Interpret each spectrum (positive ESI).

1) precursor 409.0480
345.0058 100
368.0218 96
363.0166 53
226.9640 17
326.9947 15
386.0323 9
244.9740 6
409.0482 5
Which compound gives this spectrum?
Unassigned. tR 277 s.

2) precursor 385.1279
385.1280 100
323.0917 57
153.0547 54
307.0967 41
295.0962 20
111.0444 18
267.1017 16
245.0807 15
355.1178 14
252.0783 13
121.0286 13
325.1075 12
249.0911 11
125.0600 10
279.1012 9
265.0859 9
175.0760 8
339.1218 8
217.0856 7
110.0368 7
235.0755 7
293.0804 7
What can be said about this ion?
The ion is C21H21O7+. tR 277 s.
Annotated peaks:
  385.1280: precursor
  355.1178: C20H19O6+ (loss of CH2O)
  325.1075: C19H17O5+ (loss of C2H4O2)
  323.0917: C19H15O5+ (loss of C2H6O2)
  307.0967: C19H15O4+ (loss of C2H6O3)
  295.0962: C18H15O4+ (loss of C3H6O3)
  267.1017: C17H15O3+
  265.0859: C17H13O3+
  252.0783: C16H12O3+•
  249.0911: C17H13O2+
  245.0807: C14H13O4+
  235.0755: C16H11O2+
  217.0856: C13H13O3+
  175.0760: C11H11O2+
  153.0547: C8H9O3+
  125.0600: C7H9O2+
  121.0286: C7H5O2+
  111.0444: C6H7O2+
  110.0368: C6H6O2+•

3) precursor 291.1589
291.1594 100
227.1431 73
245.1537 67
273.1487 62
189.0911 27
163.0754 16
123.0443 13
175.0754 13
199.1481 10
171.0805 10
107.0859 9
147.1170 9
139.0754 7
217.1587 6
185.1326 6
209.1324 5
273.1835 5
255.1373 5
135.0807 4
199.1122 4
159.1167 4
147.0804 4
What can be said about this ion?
Ion C17H23O4+, likely [M+H]+ of C17H22O4; structure open. tR 277 s.
Structure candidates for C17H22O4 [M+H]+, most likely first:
  CC1(C(=O)O)CCCC2(C)C3CCC(=O)C=C3C(=O)CC12 (37%)
  none of these (63%)
Annotated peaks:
  291.1594: precursor
  273.1487: C17H21O3+ (loss of H2O)
  245.1537: C16H21O2+ (loss of CH2O2)
  227.1431: C16H19O+ (loss of CH2O2 + H2O)
  217.1587: C15H21O+ (loss of C2H2O3)
  209.1324: C16H17+ (loss of CH6O4)
  199.1481: C15H19+ (loss of C2H4O4)
  199.1122: C14H15O+ (loss of C3H8O3)
  189.0911: C12H13O2+
  185.1326: C14H17+
  175.0754: C11H11O2+
  171.0805: C12H11O+
  163.0754: C10H11O2+
  159.1167: C12H15+
  147.1170: C11H15+
  147.0804: C10H11O+
  139.0754: C8H11O2+
  135.0807: C9H11O+
  123.0443: C7H7O2+
  107.0859: C8H11+

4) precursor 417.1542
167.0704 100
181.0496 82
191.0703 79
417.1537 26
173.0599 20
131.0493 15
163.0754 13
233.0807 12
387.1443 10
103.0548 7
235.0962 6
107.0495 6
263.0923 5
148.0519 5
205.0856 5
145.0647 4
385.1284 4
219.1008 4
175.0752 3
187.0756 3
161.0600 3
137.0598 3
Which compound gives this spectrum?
The ion is C22H25O8+. Likely class: Furanoid lignans. tR 280 s.
Annotated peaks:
  417.1537: precursor
  387.1443: C21H23O7+ (loss of CH2O)
  263.0923: C14H15O5+
  235.0962: C13H15O4+
  233.0807: C13H13O4+
  205.0856: C12H13O3+
  191.0703: C11H11O3+
  181.0496: C9H9O4+
  173.0599: C11H9O2+
  167.0704: C9H11O3+
  163.0754: C10H11O2+
  145.0647: C10H9O+
  131.0493: C9H7O+
  107.0495: C7H7O+
  103.0548: C8H7+

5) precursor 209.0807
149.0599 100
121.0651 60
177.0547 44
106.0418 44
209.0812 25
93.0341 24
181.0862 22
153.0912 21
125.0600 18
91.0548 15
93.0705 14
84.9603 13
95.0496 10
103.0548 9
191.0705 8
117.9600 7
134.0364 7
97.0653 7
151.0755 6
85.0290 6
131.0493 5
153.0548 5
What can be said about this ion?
The ion is C11H13O4+. tR 280 s.
Annotated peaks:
  209.0812: precursor
  191.0705: C11H11O3+ (loss of H2O)
  181.0862: C10H13O3+ (loss of CO)
  177.0547: C10H9O3+ (loss of CH4O)
  153.0912: C9H13O2+ (loss of C2O2)
  153.0548: C8H9O3+ (loss of C3H4O)
  151.0755: C9H11O2+ (loss of C2H2O2)
  149.0599: C9H9O2+ (loss of C2H4O2)
  131.0493: C9H7O+ (loss of C2H6O3)
  125.0600: C7H9O2+ (loss of C4H4O2)
  121.0651: C8H9O+ (loss of C3H4O3)
  106.0418: C7H6O+•
  103.0548: C8H7+
  97.0653: C6H9O+
  95.0496: C6H7O+
  93.0705: C7H9+
  93.0341: C6H5O+
  91.0548: C7H7+
  85.0290: C4H5O2+

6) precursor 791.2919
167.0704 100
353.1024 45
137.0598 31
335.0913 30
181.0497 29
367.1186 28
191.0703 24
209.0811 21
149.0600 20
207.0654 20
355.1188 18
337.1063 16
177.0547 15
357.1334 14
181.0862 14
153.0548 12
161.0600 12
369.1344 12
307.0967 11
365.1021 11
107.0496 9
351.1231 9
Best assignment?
The ion is C42H47O15+. tR 281 s.
Annotated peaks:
  369.1344: C21H21O6+
  367.1186: C21H19O6+
  365.1021: C21H17O6+
  357.1334: C20H21O6+
  355.1188: C20H19O6+
  353.1024: C20H17O6+
  351.1231: C21H19O5+
  335.0913: C20H15O5+
  307.0967: C19H15O4+
  209.0811: C11H13O4+
  207.0654: C11H11O4+
  191.0703: C11H11O3+
  181.0862: C10H13O3+
  181.0497: C9H9O4+
  177.0547: C10H9O3+
  167.0704: C9H11O3+
  161.0600: C10H9O2+
  153.0548: C8H9O3+
  149.0600: C9H9O2+
  137.0598: C8H9O2+
  107.0496: C7H7O+

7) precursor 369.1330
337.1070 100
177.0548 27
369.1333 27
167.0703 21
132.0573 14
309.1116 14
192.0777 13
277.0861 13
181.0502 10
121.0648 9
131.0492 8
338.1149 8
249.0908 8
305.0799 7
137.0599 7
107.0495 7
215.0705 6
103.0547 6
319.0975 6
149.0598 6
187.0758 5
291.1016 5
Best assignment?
The ion is C21H21O6+. tR 281 s.
Annotated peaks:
  369.1333: precursor
  337.1070: C20H17O5+ (loss of CH4O)
  319.0975: C20H15O4+ (loss of CH6O2)
  291.1016: C19H15O3+ (loss of C2H6O3)
  277.0861: C18H13O3+ (loss of C3H8O3)
  249.0908: C17H13O2+
  215.0705: C13H11O3+
  192.0777: C11H12O3+•
  187.0758: C12H11O2+
  181.0502: C9H9O4+
  177.0548: C10H9O3+
  167.0703: C9H11O3+
  149.0598: C9H9O2+
  137.0599: C8H9O2+
  132.0573: C9H8O+•
  131.0492: C9H7O+
  121.0648: C8H9O+
  107.0495: C7H7O+
  103.0547: C8H7+

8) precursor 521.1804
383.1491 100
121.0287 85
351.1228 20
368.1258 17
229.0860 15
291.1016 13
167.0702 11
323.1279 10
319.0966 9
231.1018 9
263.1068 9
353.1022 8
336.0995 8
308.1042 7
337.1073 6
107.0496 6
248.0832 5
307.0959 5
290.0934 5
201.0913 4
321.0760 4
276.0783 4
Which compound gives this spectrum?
Ion C29H29O9+, likely [M+H]+ of C29H28O9; structure open. tR 284 s.
Annotated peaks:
  383.1491: C22H23O6+
  368.1258: C21H20O6+•
  353.1022: C20H17O6+
  351.1228: C21H19O5+
  337.1073: C20H17O5+
  323.1279: C20H19O4+
  321.0760: C19H13O5+
  319.0966: C20H15O4+
  291.1016: C19H15O3+
  263.1068: C18H15O2+
  231.1018: C14H15O3+
  229.0860: C14H13O3+
  201.0913: C13H13O2+
  167.0702: C9H11O3+
  121.0287: C7H5O2+
  107.0496: C7H7O+

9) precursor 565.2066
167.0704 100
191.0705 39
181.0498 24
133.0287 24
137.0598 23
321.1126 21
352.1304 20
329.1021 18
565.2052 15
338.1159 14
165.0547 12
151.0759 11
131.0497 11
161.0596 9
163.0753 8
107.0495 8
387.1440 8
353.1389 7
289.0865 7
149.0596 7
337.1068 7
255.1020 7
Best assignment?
The ion is C31H33O10+. tR 284 s.
Annotated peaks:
  565.2052: precursor
  387.1440: C21H23O7+
  353.1389: C21H21O5+
  352.1304: C21H20O5+•
  338.1159: C20H18O5+•
  337.1068: C20H17O5+
  329.1021: C18H17O6+
  321.1126: C20H17O4+
  289.0865: C19H13O3+
  255.1020: C16H15O3+
  191.0705: C11H11O3+
  181.0498: C9H9O4+
  167.0704: C9H11O3+
  165.0547: C9H9O3+
  163.0753: C10H11O2+
  161.0596: C10H9O2+
  151.0759: C9H11O2+
  149.0596: C9H9O2+
  137.0598: C8H9O2+
  133.0287: C8H5O2+
  131.0497: C9H7O+
  107.0495: C7H7O+

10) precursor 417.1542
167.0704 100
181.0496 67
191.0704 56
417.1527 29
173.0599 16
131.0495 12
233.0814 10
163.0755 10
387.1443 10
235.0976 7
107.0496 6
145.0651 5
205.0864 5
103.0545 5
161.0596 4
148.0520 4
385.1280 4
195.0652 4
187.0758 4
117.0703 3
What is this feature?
The ion is C22H25O8+. Likely class: Furanoid lignans. tR 285 s.
Annotated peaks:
  417.1527: precursor
  387.1443: C21H23O7+ (loss of CH2O)
  235.0976: C13H15O4+
  233.0814: C13H13O4+
  205.0864: C12H13O3+
  191.0704: C11H11O3+
  181.0496: C9H9O4+
  173.0599: C11H9O2+
  167.0704: C9H11O3+
  163.0755: C10H11O2+
  161.0596: C10H9O2+
  145.0651: C10H9O+
  131.0495: C9H7O+
  107.0496: C7H7O+
  103.0545: C8H7+

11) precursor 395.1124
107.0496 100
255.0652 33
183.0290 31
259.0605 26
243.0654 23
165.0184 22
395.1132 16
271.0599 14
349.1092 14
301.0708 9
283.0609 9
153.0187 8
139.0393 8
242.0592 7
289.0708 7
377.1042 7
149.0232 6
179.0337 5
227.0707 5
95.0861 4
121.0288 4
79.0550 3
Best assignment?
The ion is C22H19O7+. Likely class: Diarylheptanoids. tR 285 s.
Annotated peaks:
  395.1132: precursor
  301.0708: C16H13O6+ (loss of C6H6O)
  289.0708: C15H13O6+
  283.0609: C16H11O5+
  271.0599: C15H11O5+
  259.0605: C14H11O5+
  255.0652: C15H11O4+
  243.0654: C14H11O4+
  227.0707: C14H11O3+
  183.0290: C8H7O5+
  179.0337: C9H7O4+
  165.0184: C8H5O4+
  153.0187: C7H5O4+
  149.0232: C8H5O3+
  139.0393: C7H7O3+
  107.0496: C7H7O+

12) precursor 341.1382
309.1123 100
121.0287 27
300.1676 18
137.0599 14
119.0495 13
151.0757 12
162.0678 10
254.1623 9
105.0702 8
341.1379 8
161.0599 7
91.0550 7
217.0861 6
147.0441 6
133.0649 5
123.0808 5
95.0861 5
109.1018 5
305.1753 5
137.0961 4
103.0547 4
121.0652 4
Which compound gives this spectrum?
The ion is C20H21O5+. tR 286 s.
Annotated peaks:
  341.1379: precursor
  309.1123: C19H17O4+ (loss of CH4O)
  217.0861: C13H13O3+
  161.0599: C10H9O2+
  151.0757: C9H11O2+
  147.0441: C9H7O2+
  137.0961: C9H13O+
  137.0599: C8H9O2+
  133.0649: C9H9O+
  123.0808: C8H11O+
  121.0287: C7H5O2+
  119.0495: C8H7O+
  109.1018: C8H13+
  105.0702: C8H9+
  95.0861: C7H11+
  91.0550: C7H7+

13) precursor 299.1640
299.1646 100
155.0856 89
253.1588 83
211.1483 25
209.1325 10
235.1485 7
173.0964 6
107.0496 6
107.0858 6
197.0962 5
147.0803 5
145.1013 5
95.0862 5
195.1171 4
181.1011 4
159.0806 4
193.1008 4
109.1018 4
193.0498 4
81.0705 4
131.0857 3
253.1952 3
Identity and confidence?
The ion is C19H23O3+. tR 286 s.
Annotated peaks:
  299.1646: precursor
  253.1588: C18H21O+ (loss of CH2O2)
  235.1485: C18H19+ (loss of CH2O2 + H2O)
  211.1483: C16H19+ (loss of C3H4O3)
  209.1325: C16H17+ (loss of C3H6O3)
  197.0962: C14H13O+
  195.1171: C15H15+
  193.1008: C15H13+
  181.1011: C14H13+
  173.0964: C12H13O+
  159.0806: C11H11O+
  155.0856: C12H11+
  147.0803: C10H11O+
  145.1013: C11H13+
  109.1018: C8H13+
  107.0858: C8H11+
  107.0496: C7H7O+
  95.0862: C7H11+
  81.0705: C6H9+

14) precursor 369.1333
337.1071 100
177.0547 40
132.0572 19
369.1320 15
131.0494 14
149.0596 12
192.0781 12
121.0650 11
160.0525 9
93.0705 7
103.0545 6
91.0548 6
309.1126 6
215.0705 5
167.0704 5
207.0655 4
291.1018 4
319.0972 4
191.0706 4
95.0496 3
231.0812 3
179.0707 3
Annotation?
The ion is C21H21O6+. tR 287 s.
Annotated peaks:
  369.1320: precursor
  337.1071: C20H17O5+ (loss of CH4O)
  319.0972: C20H15O4+ (loss of CH6O2)
  309.1126: C19H17O4+ (loss of C2H4O2)
  291.1018: C19H15O3+ (loss of C2H6O3)
  215.0705: C13H11O3+
  207.0655: C11H11O4+
  192.0781: C11H12O3+•
  177.0547: C10H9O3+
  167.0704: C9H11O3+
  149.0596: C9H9O2+
  132.0572: C9H8O+•
  131.0494: C9H7O+
  121.0650: C8H9O+
  103.0545: C8H7+
  93.0705: C7H9+
  91.0548: C7H7+

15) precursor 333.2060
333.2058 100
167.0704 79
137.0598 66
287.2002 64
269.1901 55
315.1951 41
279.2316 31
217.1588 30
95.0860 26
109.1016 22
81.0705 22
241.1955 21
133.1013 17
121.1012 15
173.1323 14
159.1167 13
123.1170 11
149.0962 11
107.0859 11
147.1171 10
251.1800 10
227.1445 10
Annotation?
Ion C20H29O4+, likely [M+H]+ of C20H28O4; structure open. tR 287 s.
Annotated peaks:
  333.2058: precursor
  287.2002: C19H27O2+ (loss of CH2O2)
  269.1901: C19H25O+ (loss of CH2O2 + H2O)
  251.1800: C19H23+ (loss of CH6O4)
  241.1955: C18H25+ (loss of C2H4O4)
  227.1445: C16H19O+
  217.1588: C15H21O+
  173.1323: C13H17+
  167.0704: C9H11O3+
  159.1167: C12H15+
  149.0962: C10H13O+
  147.1171: C11H15+
  137.0598: C8H9O2+
  133.1013: C10H13+
  123.1170: C9H15+
  121.1012: C9H13+
  109.1016: C8H13+
  107.0859: C8H11+
  95.0860: C7H11+
  81.0705: C6H9+

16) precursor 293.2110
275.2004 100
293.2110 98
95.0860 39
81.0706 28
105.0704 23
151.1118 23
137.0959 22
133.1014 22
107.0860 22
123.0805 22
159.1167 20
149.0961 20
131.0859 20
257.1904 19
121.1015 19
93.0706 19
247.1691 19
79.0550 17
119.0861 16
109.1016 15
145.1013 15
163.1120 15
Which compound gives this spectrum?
The ion is C18H29O3+. tR 288 s.
Annotated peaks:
  293.2110: precursor
  275.2004: C18H27O2+ (loss of H2O)
  257.1904: C18H25O+ (loss of 2 H2O)
  247.1691: C16H23O2+ (loss of C2H6O)
  163.1120: C11H15O+
  159.1167: C12H15+
  151.1118: C10H15O+
  149.0961: C10H13O+
  145.1013: C11H13+
  137.0959: C9H13O+
  133.1014: C10H13+
  131.0859: C10H11+
  123.0805: C8H11O+
  121.1015: C9H13+
  119.0861: C9H11+
  109.1016: C8H13+
  107.0860: C8H11+
  105.0704: C8H9+
  95.0860: C7H11+
  93.0706: C7H9+
  81.0706: C6H9+
  79.0550: C6H7+

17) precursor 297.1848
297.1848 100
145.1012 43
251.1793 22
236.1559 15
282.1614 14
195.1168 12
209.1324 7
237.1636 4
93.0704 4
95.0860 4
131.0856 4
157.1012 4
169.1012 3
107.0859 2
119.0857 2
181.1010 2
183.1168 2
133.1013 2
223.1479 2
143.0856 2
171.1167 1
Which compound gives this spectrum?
The ion is C20H25O2+. Likely class: Prenol lipids. tR 291 s.
Annotated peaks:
  297.1848: precursor
  282.1614: C19H22O2+•
  251.1793: C19H23+ (loss of CH2O2)
  237.1636: C18H21+ (loss of C2H4O2)
  236.1559: C18H20+•
  209.1324: C16H17+ (loss of C4H8O2)
  195.1168: C15H15+
  183.1168: C14H15+
  181.1010: C14H13+
  169.1012: C13H13+
  157.1012: C12H13+
  145.1012: C11H13+
  133.1013: C10H13+
  131.0856: C10H11+
  119.0857: C9H11+
  107.0859: C8H11+
  95.0860: C7H11+
  93.0704: C7H9+

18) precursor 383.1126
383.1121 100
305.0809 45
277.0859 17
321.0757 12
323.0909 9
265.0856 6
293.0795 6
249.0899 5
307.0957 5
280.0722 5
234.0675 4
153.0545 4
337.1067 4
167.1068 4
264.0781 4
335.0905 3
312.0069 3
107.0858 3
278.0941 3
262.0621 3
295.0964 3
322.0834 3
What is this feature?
The ion is C21H19O7+. tR 291 s.
Annotated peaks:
  383.1121: precursor
  321.0757: C19H13O5+ (loss of C2H6O2)
  305.0809: C19H13O4+ (loss of C2H6O3)
  295.0964: C18H15O4+ (loss of C3H4O3)
  277.0859: C18H13O3+
  265.0856: C17H13O3+
  153.0545: C8H9O3+
  107.0858: C8H11+

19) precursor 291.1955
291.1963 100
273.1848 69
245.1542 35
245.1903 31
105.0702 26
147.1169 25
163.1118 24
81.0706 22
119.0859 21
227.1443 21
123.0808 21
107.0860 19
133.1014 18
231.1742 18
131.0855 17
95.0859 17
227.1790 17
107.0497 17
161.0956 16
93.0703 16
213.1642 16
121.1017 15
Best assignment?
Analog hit: parthenolide | C=C1C(=O)OC2C1CCC(C)=CCCC1(C)OC21 | [M+H]+ | delta +42.0470 | +C3H6. So [M+H]+ of C18H26O3. The link is tentative. tR 292 s.
Annotated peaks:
  291.1963: precursor
  273.1848: C18H25O2+ (loss of H2O)
  245.1903: C17H25O+ (loss of CH2O2)
  245.1542: C16H21O2+ (loss of C2H6O)
  231.1742: C16H23O+ (loss of C2H4O2)
  227.1790: C17H23+ (loss of CH2O2 + H2O)
  213.1642: C16H21+ (loss of C2H6O3)
  163.1118: C11H15O+
  161.0956: C11H13O+
  147.1169: C11H15+
  133.1014: C10H13+
  131.0855: C10H11+
  123.0808: C8H11O+
  121.1017: C9H13+
  119.0859: C9H11+
  107.0860: C8H11+
  105.0702: C8H9+
  95.0859: C7H11+
  93.0703: C7H9+
  81.0706: C6H9+

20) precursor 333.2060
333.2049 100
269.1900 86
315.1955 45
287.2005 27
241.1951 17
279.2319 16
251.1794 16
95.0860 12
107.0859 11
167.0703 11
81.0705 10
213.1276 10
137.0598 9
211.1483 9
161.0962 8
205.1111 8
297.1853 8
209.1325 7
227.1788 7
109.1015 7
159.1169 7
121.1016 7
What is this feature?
The ion is C20H29O4+. tR 293 s.
Annotated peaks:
  333.2049: precursor
  315.1955: C20H27O3+ (loss of H2O)
  297.1853: C20H25O2+ (loss of 2 H2O)
  287.2005: C19H27O2+ (loss of CH2O2)
  269.1900: C19H25O+ (loss of CH2O2 + H2O)
  251.1794: C19H23+ (loss of CH6O4)
  241.1951: C18H25+ (loss of C2H4O4)
  213.1276: C15H17O+
  211.1483: C16H19+
  167.0703: C9H11O3+
  161.0962: C11H13O+
  159.1169: C12H15+
  137.0598: C8H9O2+
  121.1016: C9H13+
  109.1015: C8H13+
  107.0859: C8H11+
  95.0860: C7H11+
  81.0705: C6H9+

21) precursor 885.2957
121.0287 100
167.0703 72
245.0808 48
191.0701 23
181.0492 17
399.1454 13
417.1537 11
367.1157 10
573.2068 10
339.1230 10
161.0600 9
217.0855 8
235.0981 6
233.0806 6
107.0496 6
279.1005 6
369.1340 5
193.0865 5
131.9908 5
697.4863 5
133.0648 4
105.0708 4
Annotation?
No confident match or formula. tR 295 s.

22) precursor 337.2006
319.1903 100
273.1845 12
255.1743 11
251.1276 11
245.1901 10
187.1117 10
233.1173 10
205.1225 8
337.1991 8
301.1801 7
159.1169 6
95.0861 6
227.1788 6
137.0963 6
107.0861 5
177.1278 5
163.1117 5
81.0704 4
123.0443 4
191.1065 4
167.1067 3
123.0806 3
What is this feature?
Ion C19H29O5+, likely [M+H]+ of C19H28O5; structure open. tR 299 s.
Annotated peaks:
  337.1991: precursor
  319.1903: C19H27O4+ (loss of H2O)
  301.1801: C19H25O3+ (loss of 2 H2O)
  273.1845: C18H25O2+ (loss of CH2O2 + H2O)
  255.1743: C18H23O+ (loss of CH6O4)
  251.1276: C14H19O4+ (loss of C5H10O)
  245.1901: C17H25O+ (loss of C2H4O4)
  233.1173: C14H17O3+
  205.1225: C13H17O2+
  187.1117: C13H15O+
  177.1278: C12H17O+
  163.1117: C11H15O+
  159.1169: C12H15+
  137.0963: C9H13O+
  107.0861: C8H11+
  95.0861: C7H11+
  81.0704: C6H9+

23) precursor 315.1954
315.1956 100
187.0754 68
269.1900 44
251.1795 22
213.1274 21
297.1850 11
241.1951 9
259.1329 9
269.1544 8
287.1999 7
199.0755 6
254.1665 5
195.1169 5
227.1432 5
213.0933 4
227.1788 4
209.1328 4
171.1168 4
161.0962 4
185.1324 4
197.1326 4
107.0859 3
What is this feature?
The ion is C20H27O3+. tR 300 s.
Annotated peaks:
  315.1956: precursor
  297.1850: C20H25O2+ (loss of H2O)
  269.1900: C19H25O+ (loss of CH2O2)
  269.1544: C18H21O2+ (loss of C2H6O)
  259.1329: C16H19O3+ (loss of C4H8)
  251.1795: C19H23+ (loss of CH2O2 + H2O)
  241.1951: C18H25+ (loss of C2H2O3)
  227.1432: C16H19O+ (loss of C4H8O2)
  213.1274: C15H17O+
  209.1328: C16H17+
  199.0755: C13H11O2+
  197.1326: C15H17+
  195.1169: C15H15+
  187.0754: C12H11O2+
  185.1324: C14H17+
  171.1168: C13H15+
  161.0962: C11H13O+
  107.0859: C8H11+

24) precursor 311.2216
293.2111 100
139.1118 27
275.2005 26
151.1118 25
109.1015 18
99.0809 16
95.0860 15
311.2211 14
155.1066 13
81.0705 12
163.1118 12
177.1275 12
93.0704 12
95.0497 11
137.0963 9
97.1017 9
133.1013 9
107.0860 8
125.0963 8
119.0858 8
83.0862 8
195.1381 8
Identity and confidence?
The ion is C18H31O4+. tR 300 s.
Annotated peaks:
  311.2211: precursor
  293.2111: C18H29O3+ (loss of H2O)
  275.2005: C18H27O2+ (loss of 2 H2O)
  195.1381: C12H19O2+
  177.1275: C12H17O+
  163.1118: C11H15O+
  155.1066: C9H15O2+
  151.1118: C10H15O+
  139.1118: C9H15O+
  137.0963: C9H13O+
  133.1013: C10H13+
  125.0963: C8H13O+
  119.0858: C9H11+
  109.1015: C8H13+
  107.0860: C8H11+
  99.0809: C6H11O+
  97.1017: C7H13+
  95.0860: C7H11+
  95.0497: C6H7O+
  93.0704: C7H9+
  83.0862: C6H11+
  81.0705: C6H9+

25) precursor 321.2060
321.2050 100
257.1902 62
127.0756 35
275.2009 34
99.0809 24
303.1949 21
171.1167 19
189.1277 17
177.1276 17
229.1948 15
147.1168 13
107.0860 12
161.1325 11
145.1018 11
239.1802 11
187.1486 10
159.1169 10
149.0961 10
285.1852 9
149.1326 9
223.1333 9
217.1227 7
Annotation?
Ion C19H29O4+, likely [M+H]+ of C19H28O4; structure open. tR 300 s.
Annotated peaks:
  321.2050: precursor
  285.1852: C19H25O2+ (loss of 2 H2O)
  275.2009: C18H27O2+ (loss of CH2O2)
  257.1902: C18H25O+ (loss of CH2O2 + H2O)
  239.1802: C18H23+ (loss of CH6O4)
  229.1948: C17H25+ (loss of C2H4O4)
  223.1333: C13H19O3+ (loss of C6H10O)
  217.1227: C14H17O2+
  189.1277: C13H17O+
  187.1486: C14H19+
  177.1276: C12H17O+
  171.1167: C13H15+
  161.1325: C12H17+
  159.1169: C12H15+
  149.1326: C11H17+
  149.0961: C10H13O+
  147.1168: C11H15+
  145.1018: C11H13+
  127.0756: C7H11O2+
  107.0860: C8H11+
  99.0809: C6H11O+

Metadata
Species: Mus musculus
Instrument: Q Exactive
Extract: methanol-water (4:1)
Material: feces
Method: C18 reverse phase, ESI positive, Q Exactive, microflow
Study: 09182020 Mouse diet study microflow
MassIVE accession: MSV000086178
